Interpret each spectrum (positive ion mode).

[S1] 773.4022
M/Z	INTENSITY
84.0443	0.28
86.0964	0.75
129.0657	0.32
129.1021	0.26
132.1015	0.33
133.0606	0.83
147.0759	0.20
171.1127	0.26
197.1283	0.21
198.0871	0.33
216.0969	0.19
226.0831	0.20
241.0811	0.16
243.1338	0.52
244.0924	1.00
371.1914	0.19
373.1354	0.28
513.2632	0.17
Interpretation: Ion C33H57N8O13+, likely [M+H]+ of C33H56N8O13; structure open. Confidence 0.93. tR 141 s.
Fragment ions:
- 84.0443 C4H6NO+
- 86.0964 C5H12N+
- 129.0657 C5H9N2O2+
- 129.1021 C6H13N2O+
- 132.1015 C6H14NO2+
- 133.0606 C4H9N2O3+
- 147.0759 C5H11N2O3+
- 171.1127 C8H15N2O2+
- 197.1283 C10H17N2O2+
- 198.0871 C8H12N3O3+
- 216.0969 C8H14N3O4+
- 226.0831 C10H8N7+
- 241.0811 C10H13N2O5+
- 243.1338 C11H19N2O4+
- 244.0924 C9H14N3O5+

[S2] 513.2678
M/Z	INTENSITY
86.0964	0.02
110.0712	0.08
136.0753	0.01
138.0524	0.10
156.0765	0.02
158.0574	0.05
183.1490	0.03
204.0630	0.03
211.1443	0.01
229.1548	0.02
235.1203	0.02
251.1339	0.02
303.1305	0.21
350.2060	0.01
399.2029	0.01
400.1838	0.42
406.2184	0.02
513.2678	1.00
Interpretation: Ion C25H38N4NaO6+, likely [M+Na]+ of C25H38N4O6; structure open. Likely class: Carboxylic acids and derivatives. Confidence 0.99. tR 142 s.
Fragment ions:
- 86.0964 C5H12N+
- 110.0712 C5H8N3+
- 138.0524 C5H9NNaO2+
- 156.0765 C6H10N3O2+
- 158.0574 C8H9NNaO+
- 183.1490 C10H19N2O+
- 204.0630 C9H11NNaO3+
- 235.1203 C14H16N2Na+
- 251.1339 C8H19N4O5+
- 400.1838 C19H27N3NaO5+
- 513.2678 C25H38N4NaO6+ (precursor)
Ranked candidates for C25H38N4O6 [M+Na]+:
- tyrosyl-l-valyl-l-prolyl-l-leucine, CC(C)CC(NC(=O)C1CCCN1C(=O)C(NC(=O)C(N)Cc1ccc(O)cc1)C(C)C)C(=O)O 20%
- CCC(C)C(NC(=O)C1CCCN1C(=O)C(NC(=O)C(N)Cc1ccc(O)cc1)C(C)C)C(=O)O (in silico) 3%
- none of these 77%

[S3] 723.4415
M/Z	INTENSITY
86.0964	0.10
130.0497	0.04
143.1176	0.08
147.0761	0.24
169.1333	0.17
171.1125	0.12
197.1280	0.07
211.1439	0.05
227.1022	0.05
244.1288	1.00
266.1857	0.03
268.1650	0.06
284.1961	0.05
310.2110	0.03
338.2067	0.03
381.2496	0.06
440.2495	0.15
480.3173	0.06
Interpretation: Ion C34H59N8O9+, likely [M+H]+ of C34H58N8O9; structure open. Confidence 0.95. tR 144 s.
Fragment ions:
- 86.0964 C5H12N+
- 130.0497 C5H8NO3+
- 143.1176 C7H15N2O+
- 147.0761 C5H11N2O3+
- 169.1333 C9H17N2O+
- 171.1125 C8H15N2O2+
- 197.1280 C10H17N2O2+
- 211.1439 C11H19N2O2+
- 227.1022 C10H15N2O4+
- 244.1288 C10H18N3O4+
- 268.1650 C13H22N3O3+
- 284.1961 C14H26N3O3+
- 440.2495 C20H34N5O6+

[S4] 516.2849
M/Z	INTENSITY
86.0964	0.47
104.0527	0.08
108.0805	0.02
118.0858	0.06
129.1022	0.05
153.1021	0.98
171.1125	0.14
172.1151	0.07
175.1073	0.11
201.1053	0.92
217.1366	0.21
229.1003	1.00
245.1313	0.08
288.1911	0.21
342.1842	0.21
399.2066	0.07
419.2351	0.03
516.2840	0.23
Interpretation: Ion C23H42N5O6S+, likely [M+H]+ of C23H41N5O6S; structure open. Confidence 1.00. tR 147 s.
Fragment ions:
- 86.0964 C5H12N+
- 104.0527 C4H10NS+
- 118.0858 C5H12NO2+
- 129.1022 C6H13N2O+
- 153.1021 C8H13N2O+
- 171.1125 C8H15N2O2+
- 175.1073 C7H15N2O3+
- 201.1053 C9H17N2OS+
- 217.1366 C10H21N2OS+
- 288.1911 C13H26N3O4+
- 342.1842 C16H28N3O3S+
- 399.2066 C18H31N4O4S+
- 516.2840 C23H42N5O6S+ (precursor)
Ranked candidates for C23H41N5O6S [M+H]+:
- CSCCC(NC(=O)C1CCCN1)C(=O)NC(CC(C)C)C(=O)NCC(=O)NC(C(=O)O)C(C)C (in silico) 16%
- none of these 84%

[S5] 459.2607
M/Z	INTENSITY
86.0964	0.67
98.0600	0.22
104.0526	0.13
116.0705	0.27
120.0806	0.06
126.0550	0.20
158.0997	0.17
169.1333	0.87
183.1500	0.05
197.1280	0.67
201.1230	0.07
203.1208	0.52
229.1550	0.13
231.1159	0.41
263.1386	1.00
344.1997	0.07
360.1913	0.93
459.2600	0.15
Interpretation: Ion C24H35N4O5+, likely [M+H]+ of C24H34N4O5; structure open. Likely class: Polypeptides. Confidence 0.97. tR 148 s.
Fragment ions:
- 86.0964 C5H12N+
- 98.0600 C5H8NO+
- 116.0705 C5H10NO2+
- 120.0806 C8H10N+
- 126.0550 C6H8NO2+
- 169.1333 C9H17N2O+
- 183.1500 C10H19N2O+
- 197.1280 C10H17N2O2+
- 201.1230 C9H17N2O3+
- 229.1550 C11H21N2O3+
- 231.1159 C18H15+
- 263.1386 C14H19N2O3+
- 360.1913 C19H26N3O4+ (C5H9NO lost)
- 459.2600 C24H35N4O5+ (precursor)
Ranked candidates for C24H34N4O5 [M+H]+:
- CC(C)C(N)C(=O)N1CCCC1C(=O)N1CCCC1C(=O)NC(Cc1ccccc1)C(=O)O (in silico) 21%
- none of these 79%

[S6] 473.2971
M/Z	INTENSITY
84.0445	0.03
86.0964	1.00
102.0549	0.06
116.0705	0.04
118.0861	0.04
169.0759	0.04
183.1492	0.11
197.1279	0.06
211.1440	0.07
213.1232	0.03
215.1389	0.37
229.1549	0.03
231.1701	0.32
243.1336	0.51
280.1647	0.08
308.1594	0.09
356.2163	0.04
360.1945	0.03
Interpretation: Ion C22H41N4O7+, likely [M+H]+ of C22H40N4O7; structure open. Confidence 0.99. tR 150 s.
Fragment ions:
- 86.0964 C5H12N+
- 102.0549 C4H8NO2+
- 118.0861 C5H12NO2+
- 169.0759 C11H9N2+
- 183.1492 C10H19N2O+
- 197.1279 C10H17N2O2+
- 211.1440 C11H19N2O2+
- 215.1389 C10H19N2O3+
- 231.1701 C11H23N2O3+
- 243.1336 C11H19N2O4+
- 280.1647 C14H22N3O3+
- 356.2163 C17H30N3O5+

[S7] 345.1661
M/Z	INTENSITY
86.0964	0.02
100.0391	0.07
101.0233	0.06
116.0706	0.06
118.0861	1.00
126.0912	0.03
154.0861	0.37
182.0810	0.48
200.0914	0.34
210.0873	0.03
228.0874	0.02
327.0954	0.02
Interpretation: Ion C15H25N2O7+, likely [M+H]+ of C15H24N2O7; structure open. Likely class: Carboxylic acids and derivatives. Confidence 1.00. tR 150 s.
Fragment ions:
- 100.0391 C4H6NO2+
- 101.0233 C4H5O3+
- 116.0706 C5H10NO2+
- 118.0861 C5H12NO2+
- 154.0861 C8H12NO2+
- 182.0810 C9H12NO3+
- 200.0914 C9H14NO4+
Ranked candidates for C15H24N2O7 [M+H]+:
- CC(C)C(NC(=O)C(NC(=O)C(=O)CCC(=O)O)C(C)C)C(=O)O (in silico) 15%
- none of these 85%

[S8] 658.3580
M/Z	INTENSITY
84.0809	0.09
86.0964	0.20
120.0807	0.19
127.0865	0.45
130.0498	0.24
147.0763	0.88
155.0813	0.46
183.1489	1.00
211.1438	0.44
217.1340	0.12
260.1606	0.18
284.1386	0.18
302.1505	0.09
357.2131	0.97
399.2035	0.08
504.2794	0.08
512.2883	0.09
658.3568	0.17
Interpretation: Ion C32H48N7O8+, likely [M+H]+ of C32H47N7O8; structure open. Likely class: Polypeptides. Confidence 0.99. tR 153 s.
Fragment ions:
- 84.0809 C5H10N+
- 86.0964 C5H12N+
- 120.0807 C8H10N+
- 127.0865 C6H11N2O+
- 130.0498 C5H8NO3+
- 147.0763 C5H11N2O3+
- 155.0813 C7H11N2O2+
- 183.1489 C10H19N2O+
- 211.1438 C11H19N2O2+
- 217.1340 C13H17N2O+
- 284.1386 C16H18N3O2+
- 302.1505 C16H20N3O3+
- 357.2131 C16H29N4O5+
- 658.3568 C32H48N7O8+ (precursor)

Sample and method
Organism: Bacillus cereus
Mass spectrometer: Q Exactive
Preparation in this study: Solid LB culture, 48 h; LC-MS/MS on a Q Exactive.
Time: 48 h
Genotype: cesD mutant
Medium: LB agar
Strain: AH187
Project: Baccereus
